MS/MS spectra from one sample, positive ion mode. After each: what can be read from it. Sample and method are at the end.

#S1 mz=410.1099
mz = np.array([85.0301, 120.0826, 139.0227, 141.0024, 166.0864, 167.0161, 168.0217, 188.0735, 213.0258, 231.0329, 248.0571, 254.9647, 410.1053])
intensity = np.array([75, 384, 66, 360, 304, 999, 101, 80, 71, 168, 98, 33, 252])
No annotation. Retention time: 35 s.

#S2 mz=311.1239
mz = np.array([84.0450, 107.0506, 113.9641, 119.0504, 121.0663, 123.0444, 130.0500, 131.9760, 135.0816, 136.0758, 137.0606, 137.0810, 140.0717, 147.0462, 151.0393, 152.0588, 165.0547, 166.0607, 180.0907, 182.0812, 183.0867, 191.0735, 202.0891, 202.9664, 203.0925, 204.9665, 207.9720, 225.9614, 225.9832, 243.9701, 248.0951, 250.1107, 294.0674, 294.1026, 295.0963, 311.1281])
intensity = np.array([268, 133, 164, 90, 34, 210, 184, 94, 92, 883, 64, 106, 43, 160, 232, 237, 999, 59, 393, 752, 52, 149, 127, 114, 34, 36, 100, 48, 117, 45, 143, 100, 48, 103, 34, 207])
label = ["C4H6NO+", "", "", "C8H7O+", "", "C7H7O2+", "C5H8NO3+", "", "", "C8H10NO+", "", "", "", "", "", "", "C9H9O3+", "", "", "C9H12NO3+", "", "", "", "", "", "", "", "", "", "", "", "", "", "", "", "C14H19N2O6+ precursor"]
Tentative: Glutamyltyrosine (C14H18N2O6, [M+H]+), OC(CCC(N)C(=O)O)=NC(Cc1ccc(O)cc1)C(=O)O, or a close isomer. (Organic acids and derivatives > Carboxylic acids and derivatives). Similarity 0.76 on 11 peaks. Retention time: 41 s.

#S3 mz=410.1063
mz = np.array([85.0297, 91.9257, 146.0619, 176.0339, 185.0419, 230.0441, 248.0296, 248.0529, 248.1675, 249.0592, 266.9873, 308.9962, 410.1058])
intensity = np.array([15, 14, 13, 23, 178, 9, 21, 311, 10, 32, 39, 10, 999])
label = ["C4H5O2+", "", "", "", "C6H10NaO5+", "", "", "C10H11NNaO5+", "", "", "", "", "C16H21NNaO10+ precursor"]
The ion is C16H21NNaO10+. Possibly formed in the source. (p = 0.98). Retention time: 105 s.

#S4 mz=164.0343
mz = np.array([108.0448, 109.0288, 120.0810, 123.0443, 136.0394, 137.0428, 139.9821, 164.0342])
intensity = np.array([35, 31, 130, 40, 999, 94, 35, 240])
label = ["", "", "", "", "C7H6NO2+", "", "", "C8H6NO3+ precursor"]
The ion is C8H6NO3+. (p = 0.99). Retention time: 48 s.
Candidates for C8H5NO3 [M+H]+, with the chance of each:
- 6-hydroxy-1,3-benzoxazole-2-carbaldehyde, O=Cc1nc2ccc(O)cc2o1 0.13
- 5-hydroxy-1,3-benzoxazole-2-carbaldehyde, O=Cc1nc2cc(O)ccc2o1 0.12
- not listed 0.75

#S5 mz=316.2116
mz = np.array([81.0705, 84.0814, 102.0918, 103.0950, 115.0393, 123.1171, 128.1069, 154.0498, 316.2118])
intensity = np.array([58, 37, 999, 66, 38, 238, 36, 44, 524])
label = ["C6H9+", "", "C5H12NO+", "", "", "C9H15+", "", "C7H8NO3+", "C16H30NO5+ precursor"]
C16H30NO5+; most likely C16H29NO5 as [M+H]+. No structure assigned. Class: Fatty Acyls. (p = 0.92). Retention time: 108 s.
Candidates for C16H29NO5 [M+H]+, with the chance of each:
- COC(=O)CCC(=O)OCCN1C(C)(C)CC(O)CC1(C)C 0.11
- CC1(C)CC(OC(=O)CCCC(=O)O)CC(C)(C)N1CCO (in silico) 0.03
- COC(=O)CCC(=O)OC1CC(C)(C)N(CCO)C(C)(C)C1 (in silico) 0.03
- not listed 0.83

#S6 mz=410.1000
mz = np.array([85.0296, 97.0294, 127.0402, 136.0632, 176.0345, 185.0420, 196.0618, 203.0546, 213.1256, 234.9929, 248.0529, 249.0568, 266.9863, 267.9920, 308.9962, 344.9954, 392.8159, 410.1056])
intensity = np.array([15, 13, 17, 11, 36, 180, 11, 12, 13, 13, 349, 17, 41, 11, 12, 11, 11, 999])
No annotation. Retention time: 99 s.

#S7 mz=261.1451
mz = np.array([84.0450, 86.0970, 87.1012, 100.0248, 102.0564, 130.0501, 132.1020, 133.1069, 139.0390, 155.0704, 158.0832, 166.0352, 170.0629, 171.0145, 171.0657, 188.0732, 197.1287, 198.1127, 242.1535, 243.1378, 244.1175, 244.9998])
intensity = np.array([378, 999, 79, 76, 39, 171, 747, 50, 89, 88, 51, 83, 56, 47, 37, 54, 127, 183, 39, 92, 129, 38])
label = ["C4H6NO+", "C5H12N+", "", "", "", "C5H8NO3+", "C6H14NO2+", "", "", "", "", "", "", "", "", "", "", "C10H16NO3+", "", "", "", ""]
Tentative: gamma-Glutamylleucine (C11H20N2O5, [M+H]+), CC(C)CC(NC(=O)CCC(N)C(=O)O)C(=O)O, or a close isomer. Compound class: Carboxylic acids and derivatives. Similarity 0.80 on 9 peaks. Retention time: 44 s.

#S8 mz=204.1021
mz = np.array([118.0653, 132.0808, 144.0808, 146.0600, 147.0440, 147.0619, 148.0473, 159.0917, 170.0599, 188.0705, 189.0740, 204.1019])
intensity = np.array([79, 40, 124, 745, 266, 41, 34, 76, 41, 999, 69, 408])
label = ["C8H8N+", "C9H10N+", "C10H10N+", "C9H8NO+", "C9H7O2+", "", "", "", "C11H8NO+", "C11H10NO2+", "", "C12H14NO2+ precursor"]
The ion is C12H14NO2+. (p = 1.00). Retention time: 57 s.

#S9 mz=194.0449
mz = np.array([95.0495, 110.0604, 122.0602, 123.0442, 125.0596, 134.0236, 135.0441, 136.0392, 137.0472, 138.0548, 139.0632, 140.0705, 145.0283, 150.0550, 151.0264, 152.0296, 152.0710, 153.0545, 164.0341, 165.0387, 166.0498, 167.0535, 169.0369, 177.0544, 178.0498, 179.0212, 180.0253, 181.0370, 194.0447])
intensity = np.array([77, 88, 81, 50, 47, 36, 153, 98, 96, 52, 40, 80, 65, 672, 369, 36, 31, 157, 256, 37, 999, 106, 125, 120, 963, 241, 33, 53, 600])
label = ["C6H7O+", "C6H8NO+", "C7H8NO+", "C7H7O2+", "", "", "C8H7O2+", "C7H6NO2+", "", "C7H8NO2+", "", "", "", "C8H8NO2+", "C7H5NO3+•", "", "", "", "C8H6NO3+", "", "C8H8NO3+", "", "C7H7NO4+•", "", "", "C8H5NO4+•", "", "", "C9H8NO4+ precursor"]
The ion is C9H8NO4+. (p = 1.00). Retention time: 74 s.

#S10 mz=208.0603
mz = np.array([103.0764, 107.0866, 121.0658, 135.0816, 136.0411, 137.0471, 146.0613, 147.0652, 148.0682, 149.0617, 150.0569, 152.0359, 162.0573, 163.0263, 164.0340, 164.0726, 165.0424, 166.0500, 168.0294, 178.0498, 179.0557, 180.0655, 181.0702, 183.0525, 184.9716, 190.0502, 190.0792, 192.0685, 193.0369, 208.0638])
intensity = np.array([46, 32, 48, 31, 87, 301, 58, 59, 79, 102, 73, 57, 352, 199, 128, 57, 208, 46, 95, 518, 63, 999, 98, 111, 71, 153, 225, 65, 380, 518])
Unknown. Retention time: 60 s.

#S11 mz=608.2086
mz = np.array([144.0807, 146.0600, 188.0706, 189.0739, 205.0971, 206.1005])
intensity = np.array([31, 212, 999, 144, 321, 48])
No annotation. Retention time: 72 s.

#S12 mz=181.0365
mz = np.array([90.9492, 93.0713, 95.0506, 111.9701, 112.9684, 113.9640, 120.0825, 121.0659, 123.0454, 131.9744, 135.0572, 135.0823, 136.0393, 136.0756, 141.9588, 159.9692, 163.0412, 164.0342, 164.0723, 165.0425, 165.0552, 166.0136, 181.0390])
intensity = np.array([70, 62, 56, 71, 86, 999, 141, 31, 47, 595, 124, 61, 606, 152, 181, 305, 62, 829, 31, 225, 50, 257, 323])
Unknown. Retention time: 85 s.

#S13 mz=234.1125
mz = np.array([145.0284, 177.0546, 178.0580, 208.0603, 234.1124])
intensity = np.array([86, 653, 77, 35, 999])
label = ["C9H5O2+", "C10H9O3+", "", "", "C13H16NO3+ precursor"]
The ion is C13H16NO3+. (p = 1.00). Retention time: 73 s.

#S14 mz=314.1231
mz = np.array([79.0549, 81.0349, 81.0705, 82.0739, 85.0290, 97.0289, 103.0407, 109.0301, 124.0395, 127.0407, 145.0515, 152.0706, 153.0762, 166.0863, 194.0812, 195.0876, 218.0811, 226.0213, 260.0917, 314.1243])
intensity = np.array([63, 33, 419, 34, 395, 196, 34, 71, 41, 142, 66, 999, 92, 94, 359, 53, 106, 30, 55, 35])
label = ["C6H7+", "", "C6H9+", "", "C4H5O2+", "C5H5O2+", "", "", "C6H6NO2+", "", "", "C8H10NO2+", "", "C9H12NO2+", "C10H12NO3+", "C7H15O6+", "C12H12NO3+", "", "C14H14NO4+", "C14H20NO7+ precursor"]
C14H20NO7+; most likely C14H19NO7 as [M+H]+. No structure assigned. (p = 0.91). Retention time: 68 s.
Candidates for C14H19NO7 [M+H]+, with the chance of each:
- O=C1C2CC=CCC2C(=O)N1C1OC(CO)C(O)C(O)C1O (in silico) 0.20
- not listed 0.80

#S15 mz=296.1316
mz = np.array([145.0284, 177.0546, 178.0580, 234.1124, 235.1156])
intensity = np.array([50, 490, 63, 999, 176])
label = ["C9H5O2+", "C10H9O3+", "", "C13H16NO3+", ""]
C15H22NO3S+; most likely C15H22NO3S as [M]+. No structure assigned. (p = 0.97). Retention time: 94 s.
Candidates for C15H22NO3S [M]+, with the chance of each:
- COc1cc(C=CC(=O)NCCC[S+](C)C)ccc1O (in silico) 0.23
- not listed 0.77

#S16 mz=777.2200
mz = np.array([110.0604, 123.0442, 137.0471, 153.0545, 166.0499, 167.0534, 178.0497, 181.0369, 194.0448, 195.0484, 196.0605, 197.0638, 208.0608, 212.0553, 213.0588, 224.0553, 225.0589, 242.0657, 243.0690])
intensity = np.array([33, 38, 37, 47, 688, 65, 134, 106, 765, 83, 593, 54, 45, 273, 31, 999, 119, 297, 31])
Not annotated. Retention time: 106 s.

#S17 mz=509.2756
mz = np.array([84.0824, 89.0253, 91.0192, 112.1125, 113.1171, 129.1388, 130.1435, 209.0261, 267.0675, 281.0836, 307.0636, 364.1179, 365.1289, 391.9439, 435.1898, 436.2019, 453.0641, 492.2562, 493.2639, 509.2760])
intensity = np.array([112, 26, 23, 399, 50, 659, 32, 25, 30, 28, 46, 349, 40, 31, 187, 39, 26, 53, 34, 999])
label = ["", "", "", "C7H14N+", "", "C7H17N2+", "", "", "", "", "", "", "", "", "", "", "", "", "", "C28H37N4O5+ precursor"]
C28H37N4O5+; most likely C28H36N4O5 as [M+H]+. No structure assigned. (p = 0.97). Retention time: 85 s.

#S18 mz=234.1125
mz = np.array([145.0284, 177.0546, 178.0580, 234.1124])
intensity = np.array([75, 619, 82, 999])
label = ["C9H5O2+", "C10H9O3+", "", "C13H16NO3+ precursor"]
The ion is C13H16NO3+. (p = 1.00). Retention time: 96 s.

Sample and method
Organism: Zea mays
Mass spectrometer: Q-Exactive
Sample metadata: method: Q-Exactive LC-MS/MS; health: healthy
Study: 3D-Maize I
Tags: Maize, Metabolomics, LC-MS/MS
Accession: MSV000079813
